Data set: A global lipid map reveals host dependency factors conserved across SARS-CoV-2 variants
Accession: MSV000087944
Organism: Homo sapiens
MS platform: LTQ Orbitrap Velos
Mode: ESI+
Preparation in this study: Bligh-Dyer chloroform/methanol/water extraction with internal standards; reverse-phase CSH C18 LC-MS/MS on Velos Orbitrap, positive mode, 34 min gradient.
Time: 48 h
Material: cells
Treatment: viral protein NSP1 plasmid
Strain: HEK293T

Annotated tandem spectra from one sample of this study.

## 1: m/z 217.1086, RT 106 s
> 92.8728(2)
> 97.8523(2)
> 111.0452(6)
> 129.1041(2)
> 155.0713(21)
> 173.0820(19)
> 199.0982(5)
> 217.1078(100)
Formula C10H16O5 ([M+H]+), rings plus double bonds: 3. No structure assigned.
Fragment ions: 217.1078 precursor; 199.0982 C10H15O4+; 173.0820 C8H13O4+; 155.0713 C8H11O3+; 111.0452 C6H7O2+

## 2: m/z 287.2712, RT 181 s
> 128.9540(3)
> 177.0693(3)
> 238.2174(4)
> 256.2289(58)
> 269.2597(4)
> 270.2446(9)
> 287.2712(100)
Likely formula C16H34N2O2 ([M+H]+, ion C16H35N2O2+).
Fragment ions: 287.2712 precursor; 270.2446 C16H32NO2+; 269.2597 C16H33N2O+; 256.2289 C15H30NO2+; 238.2174 C15H28NO+

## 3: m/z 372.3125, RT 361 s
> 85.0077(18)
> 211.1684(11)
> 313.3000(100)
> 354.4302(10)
The ion is C21H42NO4+.

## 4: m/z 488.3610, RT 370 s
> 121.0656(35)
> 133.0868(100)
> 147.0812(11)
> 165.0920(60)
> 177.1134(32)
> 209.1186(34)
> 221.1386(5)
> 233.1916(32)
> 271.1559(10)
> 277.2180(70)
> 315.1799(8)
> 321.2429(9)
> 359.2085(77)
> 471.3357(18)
The ion is C26H50NO7+. Class: Benzene and substituted derivatives.
Fragment ions: 471.3357 C26H47O7+; 359.2085 C18H31O7+; 271.1559 C14H23O5+; 233.1916 C16H25O+; 209.1186 C12H17O3+; 165.0920 C10H13O2+; 147.0812 C10H11O+; 121.0656 C8H9O+

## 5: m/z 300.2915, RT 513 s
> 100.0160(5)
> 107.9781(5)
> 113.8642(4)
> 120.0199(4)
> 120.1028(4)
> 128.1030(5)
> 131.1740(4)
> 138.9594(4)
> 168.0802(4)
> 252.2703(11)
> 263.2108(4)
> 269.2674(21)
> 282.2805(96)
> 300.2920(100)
Likely formula C18H37NO2 ([M+H]+, ion C18H38NO2+).
Fragment ions: 300.2920 precursor; 282.2805 C18H36NO+; 252.2703 C17H34N+; 120.1028 C5H14NO2+

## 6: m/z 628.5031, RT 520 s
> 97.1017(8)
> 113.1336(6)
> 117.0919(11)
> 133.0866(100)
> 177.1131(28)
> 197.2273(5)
Likely formula C32H66O10 ([M+NH4]+, ion C32H70NO10+). Class: Organooxygen compounds.
Fragment ions: 197.2273 C14H29+; 177.1131 C8H17O4+; 133.0866 C6H13O3+; 117.0919 C6H13O2+; 113.1336 C8H17+; 97.1017 C7H13+
Ranked candidates for C32H66O10 [M+NH4]+: CCCCCCCCCCCCCCOCCOCCOCCOCCOCCOCCOCCOCCOCCO (48%); something else (52%)

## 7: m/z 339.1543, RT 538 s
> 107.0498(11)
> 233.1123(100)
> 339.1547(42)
Likely formula C20H22N2OS ([M+H]+, ion C20H23N2OS+).
Fragment ions: 339.1547 precursor; 233.1123 C13H17N2S+; 107.0498 C7H7O+

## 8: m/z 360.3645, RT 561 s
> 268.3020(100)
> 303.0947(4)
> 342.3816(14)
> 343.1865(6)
The ion is C25H46N+. Class: Benzene and substituted derivatives.
Fragment ions: 268.3020 C18H38N+

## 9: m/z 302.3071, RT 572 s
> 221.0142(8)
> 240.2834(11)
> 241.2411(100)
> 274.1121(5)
The ion is C18H40NO2+.
Ranked candidates for C18H36O2 [M+NH4]+: stearic acid, CCCCCCCCCCCCCCCCCC(=O)O (30%); ethyl hexadecanoate, CCCCCCCCCCCCCCCC(=O)OCC (4%); Butyl myristate, CCCCCCCCCCCCCC(=O)OCCCC (3%); something else (63%)

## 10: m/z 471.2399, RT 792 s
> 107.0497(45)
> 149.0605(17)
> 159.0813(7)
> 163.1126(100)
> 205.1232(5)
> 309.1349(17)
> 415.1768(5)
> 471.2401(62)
The ion is C27H35O7+.
Fragment ions: 471.2401 precursor; 415.1768 C23H27O7+; 309.1349 C16H21O6+; 205.1232 C13H17O2+; 163.1126 C11H15O+; 159.0813 C11H11O+; 149.0605 C9H9O2+; 107.0497 C7H7O+

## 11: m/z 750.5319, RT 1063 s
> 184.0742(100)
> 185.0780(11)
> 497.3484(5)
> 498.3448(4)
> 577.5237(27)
Lipid PS 33:0 (C39H76NO10P, [M+H]+); chains and positions are not fixed.
Fragment ions: 577.5237 C37H69O4+; 498.3448 C27H48NO7+; 497.3484 C28H49O7+; 184.0742 C5H15NO4P+

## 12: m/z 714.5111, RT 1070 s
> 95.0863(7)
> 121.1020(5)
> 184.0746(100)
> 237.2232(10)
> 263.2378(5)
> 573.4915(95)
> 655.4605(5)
The ion is C39H73NO8P+.
Fragment ions: 573.4915 C37H65O4+; 263.2378 C18H31O+; 237.2232 C16H29O+; 184.0746 C5H15NO4P+; 121.1020 C9H13+; 95.0863 C7H11+

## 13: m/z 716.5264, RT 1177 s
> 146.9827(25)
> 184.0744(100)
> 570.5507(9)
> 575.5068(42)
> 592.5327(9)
The ion is C39H75NO8P+. Class: Glycerophospholipids.
Fragment ions: 592.5327 C37H70NO4+; 575.5068 C37H67O4+; 570.5507 C35H72NO4+; 184.0744 C5H15NO4P+

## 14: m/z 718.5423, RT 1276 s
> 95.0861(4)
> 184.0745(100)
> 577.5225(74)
The ion is C39H77NO8P+.
Fragment ions: 577.5225 C37H69O4+; 184.0745 C5H15NO4P+; 95.0861 C7H11+

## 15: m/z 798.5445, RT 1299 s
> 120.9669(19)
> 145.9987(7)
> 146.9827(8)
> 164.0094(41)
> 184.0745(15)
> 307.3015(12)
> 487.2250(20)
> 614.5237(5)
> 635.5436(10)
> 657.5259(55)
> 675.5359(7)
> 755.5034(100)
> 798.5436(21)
The ion is C45H78NNaO7P+.
Fragment ions: 798.5436 precursor; 755.5034 C43H73NaO7P+; 635.5436 C43H71O3+; 487.2250 C25H37NaO6P+; 307.3015 C21H39O+; 164.0094 C2H8NNaO4P+; 146.9827 C2H5NaO4P+; 145.9987 C2H6NNaO3P+

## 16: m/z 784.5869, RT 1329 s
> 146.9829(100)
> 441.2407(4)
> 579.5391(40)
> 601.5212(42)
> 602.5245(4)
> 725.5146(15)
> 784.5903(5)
Tentative composition C42H84NNaO8P+. Class: Glycerophospholipids.
Fragment ions: 784.5903 precursor; 725.5146 C39H75NaO8P+; 579.5391 C37H71O4+; 441.2407 C21H39NaO6P+; 146.9829 C2H5NaO4P+

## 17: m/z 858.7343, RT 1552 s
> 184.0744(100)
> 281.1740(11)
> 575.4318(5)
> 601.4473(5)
ether phosphatidylcholine; PC O-42:1; C50H100NO7P; [M+H]+.
Fragment ions: 184.0744 C5H15NO4P+

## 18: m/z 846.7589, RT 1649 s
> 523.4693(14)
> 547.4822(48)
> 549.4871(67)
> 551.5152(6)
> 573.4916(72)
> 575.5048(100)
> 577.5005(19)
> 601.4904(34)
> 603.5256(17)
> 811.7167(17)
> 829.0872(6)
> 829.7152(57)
The ion is C53H100NO6+. Class: Glycerolipids.
Fragment ions: 603.5256 C38H69NO4+•; 575.5048 C37H67O4+; 573.4916 C37H65O4+
